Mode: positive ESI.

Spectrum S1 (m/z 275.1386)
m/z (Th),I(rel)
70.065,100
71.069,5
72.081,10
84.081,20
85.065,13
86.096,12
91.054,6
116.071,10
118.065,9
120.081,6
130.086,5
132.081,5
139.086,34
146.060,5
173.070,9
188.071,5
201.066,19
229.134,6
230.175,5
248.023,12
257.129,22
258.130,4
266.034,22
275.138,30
Fragments: 257.129 C15H17N2O2+, 201.066 C11H9N2O2+, 139.086 C7H11N2O+, 85.065 C5H9O+, 84.081 C5H10N+, 70.065 C4H8N+. Composition C15H19N2O3+; not identified further. (p = 1.00). tR 1.9 min.

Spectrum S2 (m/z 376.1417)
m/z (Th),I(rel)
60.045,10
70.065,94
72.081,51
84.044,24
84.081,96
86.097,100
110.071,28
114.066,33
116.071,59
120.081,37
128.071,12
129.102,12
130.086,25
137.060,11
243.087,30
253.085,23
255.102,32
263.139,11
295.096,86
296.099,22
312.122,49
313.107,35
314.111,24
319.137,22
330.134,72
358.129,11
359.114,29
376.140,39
Peaks explained: 86.097 C5H12N+, 84.081 C5H10N+, 70.065 C4H8N+. Composition C19H22NO7+; not identified further. (p = 0.98). tR 2.0 min.

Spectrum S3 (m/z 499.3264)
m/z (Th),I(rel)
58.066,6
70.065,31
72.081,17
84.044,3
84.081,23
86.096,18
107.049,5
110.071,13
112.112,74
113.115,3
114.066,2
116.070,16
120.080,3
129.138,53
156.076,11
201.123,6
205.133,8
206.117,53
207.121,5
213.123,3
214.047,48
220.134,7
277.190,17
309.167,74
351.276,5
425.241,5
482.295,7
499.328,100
Main product ions: 206.117 C12H16NO2+, 112.112 C7H14N+. Likely formula C28H42N4O4 ([M+H]+, ion C28H43N4O4+). (p = 0.97). tR 2.0 min.
Ranked candidates for C28H42N4O4 [M+H]+: O=C(CCc1ccccc1O)NCCCNCCCCNCCCNC(=O)CCc1ccccc1O (0.21); NCCCNCCCCN(CCCNC(=O)CCc1ccc(O)cc1)C(=O)CCc1ccc(O)cc1 (in silico) (0.03); other (0.76)

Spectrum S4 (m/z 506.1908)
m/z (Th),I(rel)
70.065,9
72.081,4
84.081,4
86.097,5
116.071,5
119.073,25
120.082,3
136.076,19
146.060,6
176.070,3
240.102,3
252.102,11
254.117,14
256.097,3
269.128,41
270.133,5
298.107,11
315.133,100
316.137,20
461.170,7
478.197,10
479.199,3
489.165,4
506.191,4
Fragment formulas: 315.133 C17H19N2O4+, 298.107 C17H16NO4+, 269.128 C16H17N2O2+, 254.117 C16H16NO2+, 252.102 C16H14NO2+, 136.076 C8H10NO+. Likely formula C27H27N3O7 ([M+H]+, ion C27H28N3O7+). (p = 0.98). tR 2.0 min.
Ranked candidates for C27H27N3O7 [M+H]+: NC1Cc2ccc(O)c(c2)Oc2ccc(cc2)CC(C(=O)O)NC(=O)C(Cc2ccc(O)cc2)NC1=O (in silico) (0.14); NC1Cc2ccc(cc2)Oc2cc(ccc2O)CC(C(=O)O)N=C(O)C(Cc2ccc(O)cc2)N=C1O (in silico) (0.03); other (0.83)

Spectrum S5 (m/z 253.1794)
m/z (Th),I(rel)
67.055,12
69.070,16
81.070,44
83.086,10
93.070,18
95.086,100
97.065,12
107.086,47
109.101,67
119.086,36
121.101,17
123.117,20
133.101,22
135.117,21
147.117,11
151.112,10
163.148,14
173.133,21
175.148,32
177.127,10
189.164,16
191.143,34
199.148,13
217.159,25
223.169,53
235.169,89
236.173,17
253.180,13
Main product ions: 235.169 C15H23O2+, 95.086 C7H11+. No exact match. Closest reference: 5-hydroxyculmorin, CC1(C)C(O)CCC2(C)C3C(O)CC2(C)C(O)C31 ([M+H-H2O]+ 237.1849), shifted by +15.9949 (+O). That gives C15H25O3+. Treat the relationship as a lead only. tR 2.1 min.

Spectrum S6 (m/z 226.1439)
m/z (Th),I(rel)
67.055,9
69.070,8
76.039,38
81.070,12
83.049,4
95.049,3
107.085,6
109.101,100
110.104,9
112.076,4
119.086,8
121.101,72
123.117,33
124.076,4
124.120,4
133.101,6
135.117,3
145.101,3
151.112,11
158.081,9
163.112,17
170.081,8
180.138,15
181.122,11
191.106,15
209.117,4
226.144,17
Fragment formulas: 121.101 C9H13+, 109.101 C8H13+, 76.039 C2H6NO2+. Composition C12H20NO3+; not identified further. (p = 1.00). tR 2.3 min.
Ranked candidates for C12H19NO3 [M+H]+: 2-(3,7-dimethylocta-2,6-dienoylamino)acetic acid, CC(C)=CCCC(C)=CC(=O)NCC(=O)O (in silico) (0.12); (2-amino-2-oxoethyl) 3,7-dimethylocta-2,6-dienoate, CC(C)=CCCC(C)=CC(=O)OCC(N)=O (0.03); 2-(2-aminoacetyl)-3,7-dimethylocta-2,6-dienoic acid, CC(C)=CCCC(C)=C(C(=O)O)C(=O)CN (0.03); other (0.82)

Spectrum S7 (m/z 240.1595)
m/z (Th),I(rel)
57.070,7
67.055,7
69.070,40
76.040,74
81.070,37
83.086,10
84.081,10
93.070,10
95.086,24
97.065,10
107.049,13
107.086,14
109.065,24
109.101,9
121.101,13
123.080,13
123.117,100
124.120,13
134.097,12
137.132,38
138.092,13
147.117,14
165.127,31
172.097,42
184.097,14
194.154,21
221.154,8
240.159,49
Fragments: 172.097 C8H14NO3+, 123.117 C9H15+, 76.040 C2H6NO2+. Likely formula C13H21NO3 ([M+H]+, ion C13H22NO3+). Class: Carboxylic acids and derivatives. (p = 0.74). tR 2.5 min.
Ranked candidates for C13H21NO3 [M+H]+: CC(C)=CCCC(C)=CCC(=O)NCC(=O)O (in silico) (0.10); C=C(C)C(CC=C(C)C)CC(=O)NCC(=O)O (in silico) (0.04); other (0.86)

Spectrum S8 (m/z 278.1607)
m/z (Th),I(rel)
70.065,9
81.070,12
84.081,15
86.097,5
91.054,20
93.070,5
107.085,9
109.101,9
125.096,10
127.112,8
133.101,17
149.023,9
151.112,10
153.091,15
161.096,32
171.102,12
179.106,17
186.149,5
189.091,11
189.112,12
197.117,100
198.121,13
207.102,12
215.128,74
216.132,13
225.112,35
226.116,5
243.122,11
Peaks explained: 215.128 C11H19O4+, 197.117 C11H17O3+. Likely formula C12H20O6 ([M+NH4]+, ion C12H24NO6+). (p = 0.97). tR 2.6 min.
Ranked candidates for C12H20O6 [M+NH4]+: O=C(O)CCCCCCCC(=O)CC(O)C(=O)O (in silico) (0.14); 8-[(2S,4S)-2,4-dihydroxy-3-oxooxolan-2-yl]octanoic acid, O=C(O)CCCCCCCC1(O)OCC(O)C1=O (0.09); other (0.77)

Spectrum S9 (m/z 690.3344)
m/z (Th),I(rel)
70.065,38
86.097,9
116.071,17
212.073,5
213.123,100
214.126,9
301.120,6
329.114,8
Peaks explained: 213.123 C10H17N2O3+, 212.073 C10H14NO2S+, 116.071 C5H10NO2+, 86.097 C5H12N+, 70.065 C4H8N+. Composition C30H52N5O11S+; not identified further. (p = 0.91). tR 2.6 min.

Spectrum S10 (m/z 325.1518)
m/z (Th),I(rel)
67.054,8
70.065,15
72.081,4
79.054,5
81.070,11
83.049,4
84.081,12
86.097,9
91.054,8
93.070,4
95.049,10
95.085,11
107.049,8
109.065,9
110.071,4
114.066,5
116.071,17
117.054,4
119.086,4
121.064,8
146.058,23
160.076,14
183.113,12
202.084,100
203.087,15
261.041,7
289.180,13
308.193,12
Composition C17H22N2NaO3+; not identified further. Another ion of the same compound would help confirm this. (p = 0.95). tR 2.7 min.

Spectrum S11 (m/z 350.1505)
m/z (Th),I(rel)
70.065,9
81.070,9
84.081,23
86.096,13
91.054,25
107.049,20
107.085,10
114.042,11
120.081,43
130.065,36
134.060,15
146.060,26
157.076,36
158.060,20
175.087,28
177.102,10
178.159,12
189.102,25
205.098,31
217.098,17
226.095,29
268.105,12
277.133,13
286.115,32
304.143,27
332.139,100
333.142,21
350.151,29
Main product ions: 332.139 C20H18N3O2+, 130.065 C9H8N+, 120.081 C8H10N+. Likely formula C20H19N3O3 ([M+H]+, ion C20H20N3O3+). (p = 0.94). tR 2.7 min.
Ranked candidates for C20H19N3O3 [M+H]+: O=C1NC(Cc2ccccc2)C(=O)N2C1CC1(O)c3ccccc3NC21 (0.50); O=C1NC(Cc2cn(O)c3ccccc23)C(=O)NC1Cc1ccccc1 (0.06); other (0.44)

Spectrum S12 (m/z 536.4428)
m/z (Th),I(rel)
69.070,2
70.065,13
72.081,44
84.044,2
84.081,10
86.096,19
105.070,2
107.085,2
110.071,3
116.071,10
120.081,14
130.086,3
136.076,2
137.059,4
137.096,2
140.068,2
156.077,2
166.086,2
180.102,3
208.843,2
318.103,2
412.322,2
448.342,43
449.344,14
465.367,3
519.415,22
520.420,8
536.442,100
Fragment formulas: 519.415 C31H55N2O4+, 448.342 C27H46NO4+, 72.081 C4H10N+. Composition C31H58N3O4+; not identified further. (p = 0.99). tR 2.8 min.

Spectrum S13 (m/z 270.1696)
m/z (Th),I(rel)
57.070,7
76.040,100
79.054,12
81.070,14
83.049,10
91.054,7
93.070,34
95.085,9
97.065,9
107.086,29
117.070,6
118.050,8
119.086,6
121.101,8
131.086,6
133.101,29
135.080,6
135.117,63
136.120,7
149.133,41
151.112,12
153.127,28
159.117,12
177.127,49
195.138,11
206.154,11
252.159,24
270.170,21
Assigned ions: 135.117 C10H15+, 76.040 C2H6NO2+. Likely formula C14H23NO4 ([M+H]+, ion C14H24NO4+). (p = 0.71). tR 2.8 min.
Ranked candidates for C14H23NO4 [M+H]+: CCCCCC1C(=O)CCC1CC(=O)NCC(=O)O (in silico) (0.12); other (0.88)

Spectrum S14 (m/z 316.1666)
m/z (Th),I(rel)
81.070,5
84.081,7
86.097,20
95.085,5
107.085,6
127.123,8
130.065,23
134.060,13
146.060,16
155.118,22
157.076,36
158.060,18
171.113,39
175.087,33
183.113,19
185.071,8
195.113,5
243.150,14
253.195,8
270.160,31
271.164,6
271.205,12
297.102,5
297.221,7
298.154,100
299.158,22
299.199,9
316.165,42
C17H21N3O3, [M+H]+: CC(C)CC1NC(=O)C2CC3(O)c4ccccc4NC3N2C1=O or an isomer (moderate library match). tR 2.8 min.

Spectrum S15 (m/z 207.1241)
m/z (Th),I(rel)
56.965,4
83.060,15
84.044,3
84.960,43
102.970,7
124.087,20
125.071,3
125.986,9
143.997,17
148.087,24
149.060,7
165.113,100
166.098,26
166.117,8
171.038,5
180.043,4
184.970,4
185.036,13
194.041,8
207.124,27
Assigned ions: 166.098 C8H12N3O+, 165.113 C8H13N4+, 148.087 C8H10N3+, 124.087 C6H10N3+, 83.060 C4H7N2+. Composition C10H15N4O+; not identified further. (p = 0.96). tR 2.8 min.

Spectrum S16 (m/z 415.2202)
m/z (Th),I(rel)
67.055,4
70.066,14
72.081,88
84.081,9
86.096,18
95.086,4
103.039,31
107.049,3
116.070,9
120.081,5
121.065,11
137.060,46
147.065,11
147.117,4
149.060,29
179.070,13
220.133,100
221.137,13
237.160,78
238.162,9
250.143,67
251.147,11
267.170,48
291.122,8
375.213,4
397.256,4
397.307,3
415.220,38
Assigned ions: 220.133 C13H18NO2+, 72.081 C4H10N+. Likely formula C23H30N2O5 ([M+H]+, ion C23H31N2O5+). (p = 0.97). tR 2.9 min.
Ranked candidates for C23H30N2O5 [M+H]+: COc1cc(CCC(=O)NCCCCNC(=O)CCc2ccc(O)cc2)ccc1O (in silico) (0.21); other (0.79)

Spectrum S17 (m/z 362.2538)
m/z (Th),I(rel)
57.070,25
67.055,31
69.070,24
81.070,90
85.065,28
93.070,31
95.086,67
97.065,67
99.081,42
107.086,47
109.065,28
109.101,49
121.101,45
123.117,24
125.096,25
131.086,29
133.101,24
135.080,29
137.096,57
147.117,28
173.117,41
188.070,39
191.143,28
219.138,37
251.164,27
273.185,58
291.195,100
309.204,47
Main product ions: 291.195 C18H27O3+, 97.065 C6H9O+, 95.086 C7H11+, 81.070 C6H9+. Composition C18H36NO6+; not identified further. (p = 1.00). tR 3.0 min.

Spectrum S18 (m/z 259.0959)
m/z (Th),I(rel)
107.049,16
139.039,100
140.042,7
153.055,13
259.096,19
Fragments: 153.055 C8H9O3+, 139.039 C7H7O3+, 107.049 C7H7O+. Likely formula C15H14O4 ([M+H]+, ion C15H15O4+). (p = 0.90). tR 3.0 min.
Ranked candidates for C15H14O4 [M+H]+: Apigeniflavan, Oc1ccc(C2CCc3c(O)cc(O)cc3O2)cc1 (0.13); 5'-Hydroxyequol, Oc1ccc(C2COc3cc(O)cc(O)c3C2)cc1 (0.11); other (0.76)

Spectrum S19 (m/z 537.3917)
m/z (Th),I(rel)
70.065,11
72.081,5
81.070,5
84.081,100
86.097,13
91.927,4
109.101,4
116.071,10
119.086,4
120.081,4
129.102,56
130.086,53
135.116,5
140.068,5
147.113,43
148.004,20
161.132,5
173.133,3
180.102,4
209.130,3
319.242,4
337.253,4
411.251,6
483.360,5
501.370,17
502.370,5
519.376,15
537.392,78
Fragment formulas: 147.113 C6H15N2O2+, 130.086 C6H12NO2+, 129.102 C6H13N2O+, 84.081 C5H10N+. Likely formula C30H52N2O6 ([M+H]+, ion C30H53N2O6+). Class: Steroids and steroid derivatives. (p = 0.97). tR 3.0 min.
Ranked candidates for C30H52N2O6 [M+H]+: Lys-bMCA, CC(CCC(=O)NC(CCCCN)C(=O)O)C1CCC2C3C(O)C(O)C4CC(O)CCC4(C)C3CCC12C (in silico) (0.07); Lys-CA, CC(CCC(=O)NC(CCCCN)C(=O)O)C1CCC2C3C(O)CC4CC(O)CCC4(C)C3CC(O)C12C (0.05); other (0.88)

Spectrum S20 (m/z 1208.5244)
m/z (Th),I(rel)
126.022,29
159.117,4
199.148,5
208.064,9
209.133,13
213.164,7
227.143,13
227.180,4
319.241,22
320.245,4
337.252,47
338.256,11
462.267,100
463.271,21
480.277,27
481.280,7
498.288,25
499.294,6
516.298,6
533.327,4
No confident match or formula. tR 3.1 min.

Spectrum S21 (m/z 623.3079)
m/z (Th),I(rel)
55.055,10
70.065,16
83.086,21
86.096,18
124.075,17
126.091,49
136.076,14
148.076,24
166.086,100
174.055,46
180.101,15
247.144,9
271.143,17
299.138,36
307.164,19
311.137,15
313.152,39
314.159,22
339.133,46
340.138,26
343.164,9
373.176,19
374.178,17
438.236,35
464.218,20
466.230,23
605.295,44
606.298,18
Peaks explained: 174.055 C10H8NO2+, 166.086 C9H12NO2+, 126.091 C7H12NO+. Likely formula C33H42N4O8 ([M+H]+, ion C33H43N4O8+). (p = 0.90). tR 3.2 min.

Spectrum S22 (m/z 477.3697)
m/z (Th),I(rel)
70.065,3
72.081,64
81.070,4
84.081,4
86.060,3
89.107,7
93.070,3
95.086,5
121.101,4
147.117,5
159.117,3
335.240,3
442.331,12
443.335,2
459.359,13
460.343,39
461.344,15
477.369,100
Fragment formulas: 460.343 C28H46NO4+, 459.359 C28H47N2O3+, 442.331 C28H44NO3+, 95.086 C7H11+, 89.107 C4H13N2+, 72.081 C4H10N+. Likely formula C28H48N2O4 ([M+H]+, ion C28H49N2O4+). Class: Steroids and steroid derivatives. (p = 0.92). tR 3.3 min.
Ranked candidates for C28H48N2O4 [M+H]+: CC(CCC(=O)NCCCCN)C1CCC2C3C(=O)C(O)C4CC(O)CCC4(C)C3CCC12C (in silico) (0.15); CC(CCC(=O)NCCCCN)C1CCC2C3C(O)CC4CC(=O)CCC4(C)C3CC(O)C12C (in silico) (0.05); other (0.80)

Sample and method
Sample origin: Mus musculus
MS platform: Q Exactive
Study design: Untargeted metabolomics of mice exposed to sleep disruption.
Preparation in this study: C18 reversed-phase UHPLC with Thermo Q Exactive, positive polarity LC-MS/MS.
Run details: method: C18 reversed-phase UHPLC, positive mode, Q Exactive; strain: C57BL/6N; treatment: sleep disruption (group not specified)
Title: ONR MouseStudy
